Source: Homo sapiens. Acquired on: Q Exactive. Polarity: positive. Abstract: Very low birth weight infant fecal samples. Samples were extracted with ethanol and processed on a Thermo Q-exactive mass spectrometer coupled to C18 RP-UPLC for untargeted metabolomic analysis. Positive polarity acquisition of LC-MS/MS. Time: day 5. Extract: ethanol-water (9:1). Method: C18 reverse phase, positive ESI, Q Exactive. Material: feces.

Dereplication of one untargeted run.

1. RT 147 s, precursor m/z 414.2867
strong (>30%): 85.0286 [C4H5O2+] 86.0602 [C4H8NO+] 107.0856 [C8H11+] 171.1016 [C9H15O3+] 255.2106 [C19H27+ loss of C3H13NO6] 316.2633 [C21H34NO+ loss of CH6O5] 414.2854 [precursor]
medium (5-30%): 60.0449 [C2H6NO+] 81.0701 [C6H9+] 109.1013 [C8H13+] 111.0805 [C7H11O+] 125.0962 [C8H13O+] 147.1169 [C11H15+] 153.0911 [C9H13O2+]
Result: Level 3: CAR 15:2;O2 | C22H39NO6 | [M+H]+.

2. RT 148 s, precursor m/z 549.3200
strong (>30%): 89.0598 [C4H9O2+] 126.0220 [C2H8NO3S+] 208.0640 [C7H14NO4S+] 335.2371 496.2736 [C26H42NO6S+ loss of 2 H2O + NH3]
medium (5-30%): 81.0701 [C6H9+] 95.0856 [C7H11+] 107.0855 [C8H11+] 133.0859 [C6H13O3+] 159.1171 [C12H15+] 204.1021 [C12H14NO2+] 250.1074 [C13H16NO4+] 353.2483 478.2625 [C26H40NO5S+ loss of H9NO3]
Result: Likely formula C26H45NO8S ([M+NH4]+, ion C26H49N2O8S+).

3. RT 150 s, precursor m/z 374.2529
strong (>30%): 85.0286 [C4H5O2+] 99.0441 [C5H7O2+] 107.0857 [C8H11+] 109.1013 [C8H13+] 127.1118 [C8H15O+] 135.1168 [C10H15+] 374.2541 [precursor]
medium (5-30%): 93.0700 [C7H9+] 95.0856 [C7H11+] 123.0805 [C8H11O+] 125.0962 [C8H13O+] 153.0911 [C9H13O2+] 211.1329 [C12H19O3+ loss of C7H17NO3] 275.2001 [C18H27O2+ loss of CH9NO4]
Result: Level 3: CAR 12:1;O2 | C19H35NO6 | [M+H]+.

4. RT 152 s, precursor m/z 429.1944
strong (>30%): 105.0699 [C8H9+] 131.0855 [C10H11+] 213.1638 [C16H21+] 215.1796 [C16H23+] 229.1951 [C17H25+ loss of C4H8O7S] 267.2104 [C20H27+ loss of CH6O7S] 285.2208 [C20H29O+ loss of CH4O6S]
medium (5-30%): 81.0700 [C6H9+] 95.0856 [C7H11+] 107.0855 [C8H11+] 119.0856 [C9H11+] 133.1012 [C10H13+] 147.1168 [C11H15+] 159.1170 [C12H15+]
Result: Likely formula C21H32O7S ([M+H]+, ion C21H33O7S+).

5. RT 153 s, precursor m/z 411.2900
strong (>30%): 81.0701 [C6H9+] 93.0699 [C7H9+] 95.0856 [C7H11+] 99.0441 [C5H7O2+] 107.0856 [C8H11+] 109.1012 [C8H13+] 119.0856 [C9H11+] 121.1012 [C9H13+] 131.0856 [C10H11+] 133.1011 [C10H13+] 145.1012 [C11H13+] 157.1013 [C12H13+] 159.1169 [C12H15+] 253.1949 [C19H25+ loss of C8H14O3]
Result: Ion formula C27H39O3+; adduct and structure open.

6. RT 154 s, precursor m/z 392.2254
strong (>30%): 157.1012 [C12H13+] 159.1168 [C12H15+] 253.1948 [C19H25+ loss of C3H9NO3S] 271.2052
medium (5-30%): 81.0700 [C6H9+] 107.0854 [C8H11+] 143.0855 [C11H11+] 145.1011 [C11H13+] 147.1168 [C11H15+] 149.0233 171.1167 [C13H15+] 197.1323 [C15H17+ loss of C7H17NO3S] 254.1982 392.2252 [precursor]
Result: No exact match. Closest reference: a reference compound, CC(C=CC1=C(C)CCCC1(C)C)=CC=CC(C)=CCN(C)CCS(=O)(=O)O ([M+H]+ 408.2567), shifted by -16.0313 (-CH4). Formula C22H33NO3S, [M+H]+. The formula is firmer than the structure.

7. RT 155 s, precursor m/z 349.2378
strong (>30%): 95.0855 [C7H11+] 99.0441 [C5H7O2+] 105.0699 [C8H9+] 213.1637 [C16H21+ loss of C5H12O4] 215.1796 [C16H23+ loss of C5H10O4] 267.2108 [C20H27+ loss of CH6O4] 285.2208 [C20H29O+ loss of CH2O2 + H2O] 331.2267 [C21H31O3+ loss of H2O]
medium (5-30%): 81.0701 [C6H9+] 107.0855 [C8H11+] 131.0854 [C10H11+] 229.1950 [C17H25+ loss of C4H8O4] 287.2002 [C19H27O2+ loss of C2H6O2] 303.2315 [C20H31O2+ loss of CH2O2]
Result: Likely formula C21H32O4 ([M+H]+, ion C21H33O4+).
Ranked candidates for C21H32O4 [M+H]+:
17% CC(=O)C1(O)CCC2C3CCC4CC(O)CCC4(C)C3C(=O)CC21C
4% CC(=O)C1CCC2C3CCC4CC(O)CCC4(C)C3C3CC12C(O)O3
79% something else

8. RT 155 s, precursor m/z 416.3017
strong (>30%): 85.0285 [C4H5O2+] 416.3008 [precursor]
medium (5-30%): 60.0812 [C3H10N+] 69.0702 [C5H9+] 81.0701 [C6H9+] 83.0857 [C6H11+] 95.0855 [C7H11+] 107.0855 [C8H11+] 109.1012 [C8H13+] 121.1012 [C9H13+] 123.1168 [C9H15+] 125.0597 [C7H9O2+] 135.1167 [C10H15+] 237.1850 [C15H25O2+ loss of C7H17NO4]
Result: Level 3: CAR 15:1;O2 | C22H41NO6 | [M+H]+.

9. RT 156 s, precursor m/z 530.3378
strong (>30%): 283.2415 [C21H31+] 301.2518 [C21H33O+]
medium (5-30%): 81.0701 [C6H9+] 95.0855 [C7H11+] 126.0219 135.1167 [C10H15+] 141.0182 [C6H5O4+] 149.1325 [C11H17+] 159.1169 [C12H15+] 161.1326 [C12H17+] 175.1481 [C13H19+] 257.2262 [C19H29+] 284.2448 302.2552
Result: Likely formula C27H44O9 ([M+NH4]+, ion C27H48NO9+).
Ranked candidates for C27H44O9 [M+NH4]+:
13% Pregnanetriol 3a-O-b-glucuronide, CC(O)C1(O)CCC2C3CCC4CC(OC5OC(C(=O)O)C(O)C(O)C5O)CCC4(C)C3CCC21C
4% CC12CCC(O)CC1CCC1C2CCC2(C)C(C(CO)OC3OC(C(=O)O)C(O)C(O)C3O)CCC12
83% something else

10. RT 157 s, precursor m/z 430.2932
strong (>30%): 76.0396 [C2H6NO2+] 81.0700 [C6H9+] 93.0699 [C7H9+] 95.0855 [C7H11+] 107.0855 [C8H11+] 121.1012 [C9H13+] 133.1012 [C10H13+] 145.1012 [C11H13+] 147.1168 [C11H15+] 159.1170 [C12H15+] 209.1327 [C16H17+] 319.2419 [C24H31+ loss of C2H9NO4] 337.2522 [C24H33O+ loss of C2H7NO3] 412.2849 [C26H38NO3+ loss of H2O]
Result: Ion formula probably C26H40NO4+. Another ion of the same compound would help confirm this.

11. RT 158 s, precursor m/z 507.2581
strong (>30%): 97.0648 [C6H9O+] 109.0648 [C7H9O+] 313.2155 [C21H29O2+ loss of C6H10O7] 331.2266 [C21H31O3+ loss of C6H8O6]
medium (5-30%): 81.0701 [C6H9+] 89.0598 [C4H9O2+] 95.0855 [C7H11+] 136.0757 141.0182 [C6H5O4+] 271.2052 [C19H27O+] 295.2050 [C21H27O+] 314.2190 332.2300 392.2959
Result: Likely formula C27H38O9 ([M+H]+, ion C27H39O9+).
Ranked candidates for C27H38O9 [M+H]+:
26% 11-Hydroxyprogesterone 11-glucuronide, CC(=O)C1CCC2C3CCC4=CC(=O)CCC4(C)C3C(OC3OC(C(=O)O)C(O)C(O)C3O)CC12C
74% something else

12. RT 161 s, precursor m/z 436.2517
strong (>30%): 95.0856 [C7H11+] 173.1325 [C13H17+] 297.2207 [C21H29O+ loss of C3H9NO3S] 418.2408 [C24H36NO3S+ loss of H2O]
medium (5-30%): 81.0701 [C6H9+] 107.0855 [C8H11+] 121.1012 [C9H13+] 147.1168 [C11H15+] 161.1326 [C12H17+] 271.2054 [C19H27O+ loss of C5H11NO3S] 279.2099 [C21H27+ loss of C3H11NO4S] 298.2239 419.2360 436.2492 [precursor]
Result: Likely formula C24H37NO4S ([M+H]+, ion C24H38NO4S+).

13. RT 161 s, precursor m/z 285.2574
strong (>30%): 81.0701 [C6H9+] 95.0856 [C7H11+ loss of C14H22] 107.0855 [C8H11+ loss of C13H22] 109.1012 [C8H13+ loss of C13H20] 121.1012 [C9H13+ loss of C12H20] 135.1168 [C10H15+ loss of C11H18] 149.1326 [C11H17+ loss of C10H16] 175.1482 [C13H19+ loss of C8H14] 189.1638 [C14H21+ loss of C7H12] 285.2571 [precursor]
medium (5-30%): 123.1167 [C9H15+ loss of C12H18] 161.1326 [C12H17+ loss of C9H16] 183.1016 203.1796 [C15H23+ loss of C6H10]
Result: Ion formula C21H33+; adduct and structure open.
Ranked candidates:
30% pregnanediol, CC(O)C1CCC2C3CCC4CC(O)CCC4(C)C3CCC12C as [M+H-2H2O]+
6% C=C1CCC(=CC=C2CCCC3(C)C(C)CCC23)CC1C as [M+H]+
3% bolasterone m, CC1CC2CC(O)CCC2(C)C2CCC3(C)C(CCC3(C)O)C12 as [M+H-2H2O]+
61% something else

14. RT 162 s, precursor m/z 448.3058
strong (>30%): 76.0396 [C2H6NO2+] 209.1327 [C16H17+] 227.1453 319.2418 [C24H31+ loss of C2H11NO5] 337.2522 [C24H33O+ loss of C2H9NO4] 412.2846 [C26H38NO3+ loss of 2 H2O] 413.2883
medium (5-30%): 95.0855 [C7H11+] 107.0856 [C8H11+] 158.0813 [C7H12NO3+ from *C(C)CCC(=O)NCC(=O)O] 159.1170 [C12H15+] 199.1482 [C15H19+] 213.1638 [C16H21+] 338.2556
Result: [M+H-H2O]+ of glycocholic acid (C26H43NO6); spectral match. CC(CCC(=O)NCC(=O)O)C1CCC2C3C(O)CC4CC(O)CCC4(C)C3CC(O)C12C

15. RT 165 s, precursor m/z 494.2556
strong (>30%): 126.0219 [C2H8NO3S+] 209.1326 [C16H17+]
medium (5-30%): 81.0701 [C6H9+] 95.0855 [C7H11+] 107.0855 [C8H11+] 109.1012 [C8H13+] 119.0856 [C9H11+] 157.1012 [C12H13+] 173.0959 [C12H13O+] 210.1358 333.2202 [C24H29O+ loss of C2H11NO5S] 351.2318 [C24H31O2+ loss of C2H9NO4S] 471.1721 476.2467 [C26H38NO5S+ loss of H2O]
Result: Ion formula C26H40NO6S+; adduct and structure open.
Ranked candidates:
12% CC(CCC(=O)NCCS(=O)(=O)O)C1CCC2C3C(O)CC4=CC(=O)CCC4(C)C3CC(O)C12C as [M+H-H2O]+ (in silico)
9% CC(CCC(=O)NCCS(=O)(=O)O)C1CCC2C3C=CC4=CC(=O)CCC4(C)C3CC(O)C12C as [M+H]+ (in silico)
79% something else

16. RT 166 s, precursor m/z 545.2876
strong (>30%): 309.2569 [C23H33+] 355.2633 [C24H35O2+ loss of C2H10N2O6S] 430.2953 [C23H44NO4S+ loss of C3HNO4] 431.2985
medium (5-30%): 76.0396 [C2H6NO2+] 95.0855 [C7H11+] 107.0855 [C8H11+] 145.1011 [C11H13+] 147.1168 [C11H15+] 159.1169 [C12H15+] 215.1794 [C16H23+] 310.2605 337.2522 412.2850 [C23H42NO3S+ loss of C3H3NO5]
Result: Likely formula C26H41NO8S ([M+NH4]+, ion C26H45N2O8S+). Class: Steroids and steroid derivatives.

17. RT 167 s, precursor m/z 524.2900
strong (>30%): 295.2050 [C21H27O+] 313.2154 [C21H29O2+] 331.2264 [C21H31O3+ loss of C6H11NO6] 425.2686
medium (5-30%): 85.0649 [C5H9O+] 141.0182 [C6H5O4+] 169.0496 [C8H9O4+] 229.1588 [C16H21O+] 253.1948 [C19H25+] 271.2052 [C19H27O+] 314.2191 332.2298 426.2719 443.2791
Result: Likely formula C27H38O9 ([M+NH4]+, ion C27H42NO9+).
Ranked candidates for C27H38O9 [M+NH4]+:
24% 11-Hydroxyprogesterone 11-glucuronide, CC(=O)C1CCC2C3CCC4=CC(=O)CCC4(C)C3C(OC3OC(C(=O)O)C(O)C(O)C3O)CC12C
76% something else

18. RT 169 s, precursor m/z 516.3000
strong (>30%): 126.0220 [C2H8NO3S+] 149.0963 [C10H13O+]
medium (5-30%): 81.0701 [C6H9+] 95.0855 [C7H11+] 107.0856 [C8H11+] 109.1012 [C8H13+] 119.0855 [C9H11+] 121.1013 [C9H13+] 133.1013 [C10H13+] 147.1170 [C11H15+] 159.1171 [C12H15+] 208.0635 [C7H14NO4S+] 337.2523 [C24H33O+ loss of C2H13NO6S] 462.2677 [C26H40NO4S+ loss of 3 H2O]
Result: Likely formula C26H45NO7S ([M+H]+, ion C26H46NO7S+).

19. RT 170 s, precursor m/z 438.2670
strong (>30%): 122.0271 [C3H8NO2S+] 317.2474 [C21H33O2+ loss of C3H7NO2S]
medium (5-30%): 81.0701 [C6H9+] 93.0699 [C7H9+] 95.0856 [C7H11+] 107.0856 [C8H11+] 109.1013 [C8H13+] 121.1012 [C9H13+] 135.1169 [C10H15+] 147.1169 [C11H15+] 281.2258 [C21H29+ loss of C3H11NO4S] 299.2363 [C21H31O+ loss of C3H9NO3S] 421.2406 [C24H37O4S+ loss of NH3] 438.2721 [precursor]
Result: Ion formula C24H40NO4S+; adduct and structure open. Class: Steroids and steroid derivatives.

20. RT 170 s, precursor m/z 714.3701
strong (>30%): 126.0550 [C6H8NO2+] 138.0550 [C7H8NO2+] 144.0656 [C6H10NO3+] 186.0761 [C8H12NO4+] 204.0868 [C8H14NO5+]
medium (5-30%): 60.0449 [C2H6NO+] 84.0445 [C4H6NO+] 96.0444 [C5H6NO+] 98.0601 [C5H8NO+] 168.0656 [C8H10NO3+] 205.0903
weak (<5%): 127.0390 [C6H7O3+] 127.0585 187.0795
Result: Ion formula C35H56NO14+; adduct and structure open.

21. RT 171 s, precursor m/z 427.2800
strong (>30%): 59.0496 [C3H7O+] 81.0701 [C6H9+] 93.0699 [C7H9+] 95.0856 [C7H11+] 107.0855 [C8H11+] 127.0754 [C7H11O2+] 133.1012 [C10H13+] 145.1012 [C11H13+] 147.1169 [C11H15+] 159.1170 [C12H15+] 199.1481 [C15H19+] 209.1177 [C12H17O3+] 255.2106 [C19H27+ loss of C8H12O4] 427.2823 [precursor]
Result: Ion formula C27H39O4+; adduct and structure open. Class: Steroids and steroid derivatives.

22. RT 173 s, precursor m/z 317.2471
strong (>30%): 111.0805 281.2259 [C21H29+ loss of 2 H2O] 299.2362 [C21H31O+ loss of H2O] 317.2473 [precursor]
medium (5-30%): 85.0649 [C5H9O+] 95.0855 [C7H11+] 107.0855 [C8H11+] 135.1168 [C10H15+ loss of C11H18O2] 145.1012 [C11H13+ loss of C10H20O2] 147.1168 [C11H15+ loss of C10H18O2] 159.1169 [C12H15+ loss of C9H18O2] 161.1326 [C12H17+ loss of C9H16O2] 282.2292 300.2396
Result: Level 3: C21H32O2 | [M+H]+ | pregnenolone or isomer | CC(=O)C1CCC2C3CC=C4CC(O)CCC4(C)C3CCC12C Possibly an in-source product of 19.

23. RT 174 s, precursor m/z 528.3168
strong (>30%): 281.2260 [C21H29+] 299.2363 [C21H31O+]
medium (5-30%): 85.0649 [C5H9O+] 111.0805 [C7H11O+] 141.0182 [C6H5O4+] 253.1950 [C19H25+] 255.2106 [C19H27+] 257.2264 [C19H29+] 282.2292 300.2397 317.2472 [C21H33O2+] 335.2577 [C21H35O3+ loss of C6H11NO6] 336.2609
weak (<5%): 147.1169 [C11H15+]
Result: Likely formula C27H42O9 ([M+NH4]+, ion C27H46NO9+).

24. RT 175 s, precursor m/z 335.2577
strong (>30%): 85.0649 253.1951 [C19H25+ loss of C2H10O3] 281.2260 [C21H29+ loss of 3 H2O] 299.2362 [C21H31O+ loss of 2 H2O]
medium (5-30%): 95.0855 [C7H11+] 109.1012 [C8H13+] 111.0804 145.1011 [C11H13+ loss of C10H22O3] 147.1168 [C11H15+ loss of C10H20O3] 159.1169 [C12H15+ loss of C9H20O3] 161.1326 [C12H17+ loss of C9H18O3] 255.2105 [C19H27+ loss of C2H8O3] 282.2293 300.2396
Result: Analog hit: aphidicolin | CC1(CO)C(O)CCC2(C)C1CCC1CC3CC12CCC3(O)CO | [M+H-H2O]+ | delta +14.0157 | +CH2. That gives C21H35O3+. The formula is firmer than the structure. Co-elutes with 23, which gives this ion as a fragment: possibly formed in the source.

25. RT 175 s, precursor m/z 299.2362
strong (>30%): 281.2259 [C21H29+ loss of H2O] 299.2362 [precursor]
medium (5-30%): 81.0701 [C6H9+] 85.0649 [C5H9O+] 95.0855 [C7H11+] 109.1012 [C8H13+ loss of C13H18O] 111.0804 [C7H11O+ loss of C14H20] 145.1011 [C11H13+ loss of C10H18O] 147.1168 [C11H15+ loss of C10H16O] 159.1169 [C12H15+ loss of C9H16O] 161.1325 [C12H17+ loss of C9H14O] 171.1168 [C13H15+ loss of C8H16O] 255.2107 [C19H27+ loss of C2H4O] 282.2291
Result: Ion formula C21H31O+; adduct and structure open.

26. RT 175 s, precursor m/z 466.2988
strong (>30%): 126.0220 [C2H8NO3S+] 466.2985 [precursor]
medium (5-30%): 81.0701 [C6H9+] 95.0855 [C7H11+] 107.0856 [C8H11+] 109.1012 [C8H13+] 121.1012 [C9H13+] 135.1168 [C10H15+] 149.1326 [C11H17+] 159.1169 [C12H15+] 177.1276 [C12H17O+] 208.0638 [C7H14NO4S+] 323.2732 [C24H35+ loss of C2H9NO4S] 341.2841 [C24H37O+ loss of C2H7NO3S]
Result: Putatively Taurolithocholic acid (C26H45NO5S, [M+H-H2O]+): CC(CCC(=O)NCCS(=O)(=O)O)C1CCC2C3CCC4CC(O)CCC4(C)C3CCC12C Could also be (((7b)-7-hydroxy-24-oxocholan-24-yl)amino)ethanesulfonic acid (CC(CCC(=O)NCCS(=O)(=O)O)C1CCC2C3C(O)CC4CCCCC4(C)C3CCC12C).

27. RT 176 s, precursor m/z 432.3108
strong (>30%): 76.0396 [C2H6NO2+] 158.0812 [C7H12NO3+ from *C(C)CCC(=O)NCC(=O)O] 201.1636 [C15H21+] 339.2683 [C24H35O+ loss of C2H7NO3] 414.3002 [C26H40NO3+ loss of H2O] 415.3037
medium (5-30%): 81.0700 [C6H9+] 107.0855 [C8H11+] 135.1167 [C10H15+] 147.1168 [C11H15+] 161.1325 [C12H17+] 175.1481 [C13H19+] 215.1796 [C16H23+] 321.2574 [C24H33+ loss of C2H9NO4]
Result: Putatively Glycoursodeoxycholic acid (C26H43NO5, [M+H-H2O]+): CC(CCC(=O)NCC(=O)O)C1CCC2C3C(O)CC4CC(O)CCC4(C)C3CCC12C

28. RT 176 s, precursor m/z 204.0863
strong (>30%): 84.0445 [C4H6NO+ loss of C4H8O4] 126.0549 [C6H8NO2+ loss of C2H6O3] 138.0549 [C7H8NO2+ loss of CH6O3]
medium (5-30%): 96.0443 [C5H6NO+ loss of C3H8O4] 98.0600 [C5H8NO+ loss of C3H6O4] 127.0584 139.0584 144.0655 [C6H10NO3+ loss of C2H4O2] 168.0655 [C8H10NO3+ loss of 2 H2O] 186.0760 [C8H12NO4+ loss of H2O] 204.0867 [precursor]
weak (<5%): 61.0288 [C2H5O2+ loss of C6H9NO3] 109.0284
Result: Ion formula C8H14NO5+; adduct and structure open. Class: Organooxygen compounds.

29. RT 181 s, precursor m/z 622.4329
strong (>30%): 126.0549 [C6H8NO2+] 204.0867 [C8H14NO5+]
medium (5-30%): 84.0445 [C4H6NO+] 138.0549 [C7H8NO2+] 144.0656 [C6H10NO3+] 168.0656 [C8H10NO3+] 186.0761 [C8H12NO4+] 205.0902
weak (<5%): 127.0585
Result: Ion formula C35H60NO8+; adduct and structure open. Class: Steroids and steroid derivatives.

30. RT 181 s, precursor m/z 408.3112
strong (>30%): 319.2418 [C24H31+ loss of H11NO4] 337.2522 [C24H33O+ loss of H9NO3] 354.2793 [C24H36NO+ loss of 3 H2O]
medium (5-30%): 100.0757 [C5H10NO+] 159.1169 [C12H15+] 199.1481 [C15H19+] 209.1327 [C16H17+ loss of C8H25NO4] 213.1638 [C16H21+ loss of C8H21NO4] 227.1435 227.1787 320.2451 338.2556 355.2833 372.2900 [C24H38NO2+ loss of 2 H2O]
Result: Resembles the [M+H]+ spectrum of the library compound (CC(CCC(=O)OCCN)C1CCC2C3C(O)CC4CC(O)CCC4(C)C3CC(O)C12C, m/z 452.3370); the precursor differs by -C2H4O. Likely C24H41NO4, observed as [M+H]+. The formula is firmer than the structure.

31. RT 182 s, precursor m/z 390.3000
strong (>30%): 149.0234 [C8H5O3+] 209.1329 [C16H17+ loss of C8H23NO3] 319.2420 [C24H31+ loss of H9NO3] 337.2522 [C24H33O+ loss of 2 H2O + NH3] 354.2793 [C24H36NO+ loss of 2 H2O]
medium (5-30%): 81.0701 [C6H9+] 95.0855 [C7H11+] 100.0757 [C5H10NO+] 107.0856 [C8H11+] 125.0961 [C8H13O+] 159.1169 [C12H15+] 213.1641 [C16H21+ loss of C8H19NO3] 227.1438 309.2567 [C23H33+ loss of CH7NO3]
Result: Ion formula C24H40NO3+; adduct and structure open.

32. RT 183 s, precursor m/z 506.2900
strong (>30%): 125.0961 [C8H13O+] 189.1121 [C9H17O4+] 227.1279 [C12H19O4+] 245.1382 [C12H21O5+]
medium (5-30%): 81.0701 [C6H9+] 95.0856 [C7H11+] 97.1013 [C7H13+] 107.0856 [C8H11+] 121.1012 [C9H13+] 135.1168 [C10H15+] 163.1119 [C11H15O+] 265.1430 301.1640 471.2590
Result: Ion formula C26H45NNaO5S+; adduct and structure open. Class: Steroids and steroid derivatives. Another ion of the same compound would help confirm this.

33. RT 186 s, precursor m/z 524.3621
strong (>30%): 126.0550 [C6H8NO2+] 138.0550 [C7H8NO2+] 168.0656 [C8H10NO3+] 186.0761 [C8H12NO4+] 204.0868 [C8H14NO5+]
medium (5-30%): 81.0701 [C6H9+] 95.0856 [C7H11+] 107.0856 [C8H11+] 109.1014 [C8H13+] 119.0857 [C9H11+] 121.1013 [C9H13+] 125.0961 [C8H13O+] 135.1168 [C10H15+] 285.2570 [C21H33+]
Result: Ion formula C29H50NO7+; adduct and structure open.
